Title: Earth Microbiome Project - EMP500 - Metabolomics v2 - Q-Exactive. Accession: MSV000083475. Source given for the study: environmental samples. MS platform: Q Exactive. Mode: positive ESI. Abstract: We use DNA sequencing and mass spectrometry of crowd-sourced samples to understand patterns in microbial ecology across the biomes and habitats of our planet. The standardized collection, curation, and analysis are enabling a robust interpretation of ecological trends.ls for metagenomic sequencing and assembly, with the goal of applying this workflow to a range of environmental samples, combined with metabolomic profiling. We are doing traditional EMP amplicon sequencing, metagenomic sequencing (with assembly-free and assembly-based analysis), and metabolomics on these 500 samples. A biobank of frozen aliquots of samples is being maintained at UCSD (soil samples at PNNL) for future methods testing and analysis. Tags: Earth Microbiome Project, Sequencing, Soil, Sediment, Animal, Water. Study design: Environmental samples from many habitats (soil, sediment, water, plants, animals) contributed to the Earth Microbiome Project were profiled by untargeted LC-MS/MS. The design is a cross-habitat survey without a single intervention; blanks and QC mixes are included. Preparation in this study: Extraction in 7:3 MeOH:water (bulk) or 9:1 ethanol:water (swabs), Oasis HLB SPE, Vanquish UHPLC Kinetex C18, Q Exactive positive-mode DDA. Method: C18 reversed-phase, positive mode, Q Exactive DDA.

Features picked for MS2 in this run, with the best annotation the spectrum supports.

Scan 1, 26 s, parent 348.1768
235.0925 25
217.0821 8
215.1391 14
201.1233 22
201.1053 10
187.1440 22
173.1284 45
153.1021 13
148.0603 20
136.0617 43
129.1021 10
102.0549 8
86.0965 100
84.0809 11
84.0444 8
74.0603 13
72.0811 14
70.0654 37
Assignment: Likely formula C14H25N3O7 ([M+H]+, ion C14H26N3O7+). Likely class: Polypeptides. Estimated probability 0.96.
Ranked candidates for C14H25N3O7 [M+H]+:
- Leu-Ser-Glu, CC(C)CC(N)C(=O)NC(CO)C(=O)NC(CCC(=O)O)C(=O)O: 0.14
- not listed: 0.86
Peak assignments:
- 70.0654: C4H8N+
- 72.0811: C4H10N+
- 74.0603: C3H8NO+
- 84.0444: C4H6NO+
- 84.0809: C5H10N+
- 86.0965: C5H12N+
- 102.0549: C4H8NO2+
- 129.1021: C6H13N2O+
- 148.0603: C5H10NO4+
- 153.1021: C8H13N2O+
- 173.1284: C8H17N2O2+
- 187.1440: C9H19N2O2+
- 201.1233: C9H17N2O3+
- 215.1391: C10H19N2O3+
- 217.0821: C8H13N2O5+
- 235.0925: C8H15N2O6+

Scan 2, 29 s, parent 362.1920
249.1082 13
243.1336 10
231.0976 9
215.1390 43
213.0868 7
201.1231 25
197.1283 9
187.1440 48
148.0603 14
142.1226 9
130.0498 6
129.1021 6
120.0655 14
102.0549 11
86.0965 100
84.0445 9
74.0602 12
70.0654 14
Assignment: Likely formula C15H27N3O7 ([M+H]+, ion C15H28N3O7+). Likely class: Polypeptides. Estimated probability 1.00.
Ranked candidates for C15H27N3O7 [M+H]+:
- Leu-Thr-Glu, CC(C)CC(N)C(=O)NC(C(=O)NC(CCC(=O)O)C(=O)O)C(C)O: 0.12
- Ile-Thr-Glu, CCC(C)C(N)C(=O)NC(C(=O)NC(CCC(=O)O)C(=O)O)C(C)O: 0.09
- not listed: 0.79
Peak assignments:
- 70.0654: C4H8N+
- 74.0602: C3H8NO+
- 84.0445: C4H6NO+
- 86.0965: C5H12N+
- 102.0549: C4H8NO2+
- 120.0655: C4H10NO3+
- 129.1021: C6H13N2O+
- 130.0498: C5H8NO3+
- 142.1226: C8H16NO+
- 148.0603: C5H10NO4+
- 187.1440: C9H19N2O2+
- 197.1283: C10H17N2O2+
- 201.1231: C9H17N2O3+
- 213.0868: C9H13N2O4+
- 215.1390: C10H19N2O3+
- 231.0976: C9H15N2O5+
- 243.1336: C11H19N2O4+
- 249.1082: C9H17N2O6+

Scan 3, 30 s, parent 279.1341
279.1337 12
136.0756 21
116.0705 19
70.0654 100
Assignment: Likely formula C14H18N2O4 ([M+H]+, ion C14H19N2O4+). Likely class: Carboxylic acids and derivatives. Estimated probability 0.98.
Ranked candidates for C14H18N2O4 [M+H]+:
- tyrosyl-proline, NC(Cc1ccc(O)cc1)C(=O)N1CCCC1C(=O)O: 0.30
- prolyltyrosine, O=C(O)C(Cc1ccc(O)cc1)NC(=O)C1CCCN1: 0.12
- not listed: 0.58
Peak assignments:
- 70.0654: C4H8N+
- 116.0705: C5H10NO2+
- 136.0756: C8H10NO+
- 279.1337: C14H19N2O4+ precursor

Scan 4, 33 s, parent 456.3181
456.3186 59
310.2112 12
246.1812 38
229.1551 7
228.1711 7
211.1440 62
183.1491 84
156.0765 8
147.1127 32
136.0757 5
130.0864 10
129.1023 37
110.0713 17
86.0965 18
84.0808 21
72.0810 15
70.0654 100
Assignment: Likely formula C22H41N5O5 ([M+H]+, ion C22H42N5O5+). Likely class: Polypeptides. Estimated probability 0.97.
Peak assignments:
- 70.0654: C4H8N+
- 72.0810: C4H10N+
- 84.0808: C5H10N+
- 86.0965: C5H12N+
- 110.0713: C5H8N3+
- 129.1023: C6H13N2O+
- 130.0864: C6H12NO2+
- 136.0757: C8H10NO+
- 147.1127: C6H15N2O2+
- 156.0765: C6H10N3O2+
- 183.1491: C10H19N2O+
- 211.1440: C11H19N2O2+
- 228.1711: C11H22N3O2+
- 229.1551: C11H21N2O3+
- 246.1812: C11H24N3O3+
- 456.3186: C22H42N5O5+ precursor

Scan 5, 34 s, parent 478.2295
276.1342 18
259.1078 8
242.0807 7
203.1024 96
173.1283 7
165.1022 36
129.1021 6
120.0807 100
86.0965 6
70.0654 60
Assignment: Likely formula C22H31N5O7 ([M+H]+, ion C22H32N5O7+). Likely class: Polypeptides. Estimated probability 0.95.
Ranked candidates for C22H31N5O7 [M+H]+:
- NC(=O)CCC(NC(=O)C(N)Cc1ccccc1)C(=O)N1CCCC1C(=O)NC(CO)C(=O)O (in silico): 0.21
- not listed: 0.79
Peak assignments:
- 70.0654: C4H8N+
- 86.0965: C5H12N+
- 120.0807: C8H10N+
- 129.1021: C6H13N2O+
- 165.1022: C9H13N2O+
- 173.1283: C8H17N2O2+
- 203.1024: C8H15N2O4+
- 242.0807: C14H12NO3+
- 259.1078: C14H15N2O3+
- 276.1342: C14H18N3O3+

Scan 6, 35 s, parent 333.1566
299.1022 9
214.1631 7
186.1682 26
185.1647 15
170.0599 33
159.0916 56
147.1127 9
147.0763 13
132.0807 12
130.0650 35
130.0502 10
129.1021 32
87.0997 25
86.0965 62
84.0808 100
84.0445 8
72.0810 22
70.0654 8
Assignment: Likely formula C16H20N4O4 ([M+H]+, ion C16H21N4O4+). Estimated probability 0.93.
Ranked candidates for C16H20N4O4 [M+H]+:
- tryptophylglutamine, NC(=O)CCC(NC(=O)C(N)Cc1c[nH]c2ccccc12)C(=O)O: 0.54
- Tryptophyl-Gamma-glutamate, NC(CCC(=O)NC(=O)C(N)Cc1c[nH]c2ccccc12)C(=O)O: 0.03
- not listed: 0.43
Peak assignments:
- 70.0654: C4H8N+
- 72.0810: C4H10N+
- 84.0445: C4H6NO+
- 84.0808: C5H10N+
- 86.0965: C5H12N+
- 129.1021: C6H13N2O+
- 130.0502: C5H8NO3+
- 130.0650: C9H8N+
- 132.0807: C9H10N+
- 147.0763: C5H11N2O3+
- 147.1127: C6H15N2O2+
- 159.0916: C10H11N2+
- 170.0599: C11H8NO+

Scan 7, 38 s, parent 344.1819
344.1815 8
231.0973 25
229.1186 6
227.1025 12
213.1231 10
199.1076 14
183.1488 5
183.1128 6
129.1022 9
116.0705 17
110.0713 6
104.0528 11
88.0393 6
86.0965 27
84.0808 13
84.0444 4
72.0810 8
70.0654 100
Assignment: Likely formula C15H25N3O6 ([M+H]+, ion C15H26N3O6+). Likely class: Polypeptides. Estimated probability 0.96.
Ranked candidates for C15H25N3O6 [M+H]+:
- Ile-Asp-Pro, CCC(C)C(N)C(=O)NC(CC(=O)O)C(=O)N1CCCC1C(=O)O: 0.49
- Leu-Asp-Pro, CC(C)CC(N)C(=O)NC(CC(=O)O)C(=O)N1CCCC1C(=O)O: 0.11
- not listed: 0.40
Peak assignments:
- 70.0654: C4H8N+
- 72.0810: C4H10N+
- 84.0444: C4H6NO+
- 84.0808: C5H10N+
- 86.0965: C5H12N+
- 88.0393: C3H6NO2+
- 110.0713: C5H8N3+
- 116.0705: C5H10NO2+
- 129.1022: C6H13N2O+
- 183.1128: C9H15N2O2+
- 183.1488: C10H19N2O+
- 199.1076: C9H15N2O3+
- 213.1231: C10H17N2O3+
- 227.1025: C10H15N2O4+
- 229.1186: C10H17N2O4+
- 231.0973: C9H15N2O5+
- 344.1815: C15H26N3O6+ precursor

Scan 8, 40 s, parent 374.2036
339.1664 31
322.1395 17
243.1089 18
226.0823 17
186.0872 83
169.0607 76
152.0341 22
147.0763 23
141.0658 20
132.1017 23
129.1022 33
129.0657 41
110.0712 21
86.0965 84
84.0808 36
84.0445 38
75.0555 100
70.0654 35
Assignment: Likely formula C15H27N5O6 ([M+H]+, ion C15H28N5O6+). Estimated probability 0.98.
Ranked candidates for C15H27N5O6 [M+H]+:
- CC(C)CC(NC(=O)CNC(=O)C(CCC(N)=O)NC(=O)CN)C(=O)O (in silico): 0.13
- CCC(C)C(NC(=O)CNC(=O)C(CCC(N)=O)NC(=O)CN)C(=O)O (in silico): 0.07
- not listed: 0.80
Peak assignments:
- 70.0654: C4H8N+
- 75.0555: C2H7N2O+
- 84.0445: C4H6NO+
- 84.0808: C5H10N+
- 86.0965: C5H12N+
- 110.0712: C5H8N3+
- 129.0657: C5H9N2O2+
- 129.1022: C6H13N2O+
- 132.1017: C6H14NO2+
- 141.0658: C6H9N2O2+
- 147.0763: C5H11N2O3+
- 152.0341: C7H6NO3+
- 169.0607: C7H9N2O3+
- 186.0872: C7H12N3O3+
- 226.0823: C9H12N3O4+
- 243.1089: C9H15N4O4+
- 339.1664: C15H23N4O5+ loss of H2O + NH3

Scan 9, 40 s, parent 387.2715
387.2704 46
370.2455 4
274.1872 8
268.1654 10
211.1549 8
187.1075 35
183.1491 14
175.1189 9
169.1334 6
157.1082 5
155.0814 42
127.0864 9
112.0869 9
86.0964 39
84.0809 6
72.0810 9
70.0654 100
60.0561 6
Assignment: Likely formula C17H34N6O4 ([M+H]+, ion C17H35N6O4+). Estimated probability 0.95.
Peak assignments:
- 70.0654: C4H8N+
- 72.0810: C4H10N+
- 84.0809: C5H10N+
- 86.0964: C5H12N+
- 112.0869: C5H10N3+
- 127.0864: C6H11N2O+
- 155.0814: C7H11N2O2+
- 157.1082: C6H13N4O+
- 169.1334: C9H17N2O+
- 175.1189: C6H15N4O2+
- 183.1491: C10H19N2O+
- 187.1075: C8H15N2O3+
- 211.1549: C10H19N4O+
- 268.1654: C13H22N3O3+
- 274.1872: C11H24N5O3+
- 370.2455: C17H32N5O4+ loss of NH3
- 387.2704: C17H35N6O4+ precursor

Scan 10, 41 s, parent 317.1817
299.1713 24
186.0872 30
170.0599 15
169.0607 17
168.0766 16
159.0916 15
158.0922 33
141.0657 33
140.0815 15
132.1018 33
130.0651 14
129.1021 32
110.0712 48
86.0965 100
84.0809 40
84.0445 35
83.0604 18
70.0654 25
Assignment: Likely formula C13H24N4O5 ([M+H]+, ion C13H25N4O5+). Estimated probability 0.95.
Ranked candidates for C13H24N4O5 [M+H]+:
- Gln-Gly-Ile, CCC(C)C(NC(=O)CNC(=O)C(N)CCC(N)=O)C(=O)O: 0.09
- Gln-Gly-Leu, CC(C)CC(NC(=O)CNC(=O)C(N)CCC(N)=O)C(=O)O: 0.05
- not listed: 0.86
Peak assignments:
- 70.0654: C4H8N+
- 83.0604: C4H7N2+
- 84.0445: C4H6NO+
- 84.0809: C5H10N+
- 86.0965: C5H12N+
- 110.0712: C5H8N3+
- 129.1021: C6H13N2O+
- 130.0651: C9H8N+
- 132.1018: C6H14NO2+
- 140.0815: C6H10N3O+
- 141.0657: C6H9N2O2+
- 158.0922: C6H12N3O2+
- 159.0916: C10H11N2+
- 168.0766: C7H10N3O2+
- 169.0607: C7H9N2O3+
- 170.0599: C11H8NO+
- 186.0872: C7H12N3O3+
- 299.1713: C13H23N4O4+ loss of H2O

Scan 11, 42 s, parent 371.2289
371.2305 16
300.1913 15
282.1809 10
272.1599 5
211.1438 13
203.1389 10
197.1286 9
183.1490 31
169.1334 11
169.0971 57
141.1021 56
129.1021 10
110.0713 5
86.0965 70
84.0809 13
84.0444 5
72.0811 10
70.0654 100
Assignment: Likely formula C17H30N4O5 ([M+H]+, ion C17H31N4O5+). Estimated probability 0.99.
Ranked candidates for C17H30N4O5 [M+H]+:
- CCC(C)C(NC(=O)C1CCCN1C(=O)C(C)N)C(=O)NC(C)C(=O)O (in silico): 0.19
- not listed: 0.81
Peak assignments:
- 70.0654: C4H8N+
- 72.0811: C4H10N+
- 84.0444: C4H6NO+
- 84.0809: C5H10N+
- 86.0965: C5H12N+
- 110.0713: C5H8N3+
- 129.1021: C6H13N2O+
- 141.1021: C7H13N2O+
- 169.0971: C8H13N2O2+
- 169.1334: C9H17N2O+
- 183.1490: C10H19N2O+
- 197.1286: C10H17N2O2+
- 203.1389: C9H19N2O3+
- 211.1438: C11H19N2O2+
- 272.1599: C12H22N3O4+ loss of C5H9NO
- 282.1809: C14H24N3O3+ loss of C3H7NO2
- 300.1913: C14H26N3O4+ loss of C3H5NO
- 371.2305: C17H31N4O5+ precursor

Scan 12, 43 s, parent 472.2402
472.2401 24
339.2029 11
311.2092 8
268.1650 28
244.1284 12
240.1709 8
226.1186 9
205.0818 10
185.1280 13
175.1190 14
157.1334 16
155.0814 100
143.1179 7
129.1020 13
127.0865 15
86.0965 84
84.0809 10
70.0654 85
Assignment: Likely formula C20H33N5O8 ([M+H]+, ion C20H34N5O8+). Likely class: Polypeptides. Estimated probability 0.98.
Peak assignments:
- 70.0654: C4H8N+
- 84.0809: C5H10N+
- 86.0965: C5H12N+
- 127.0865: C6H11N2O+
- 129.1020: C6H13N2O+
- 143.1179: C7H15N2O+
- 155.0814: C7H11N2O2+
- 157.1334: C8H17N2O+
- 175.1190: C6H15N4O2+
- 185.1280: C9H17N2O2+
- 205.0818: C7H13N2O5+
- 226.1186: C10H16N3O3+
- 240.1709: C12H22N3O2+
- 244.1284: C10H18N3O4+
- 268.1650: C13H22N3O3+
- 339.2029: C16H27N4O4+
- 472.2401: C20H34N5O8+ precursor
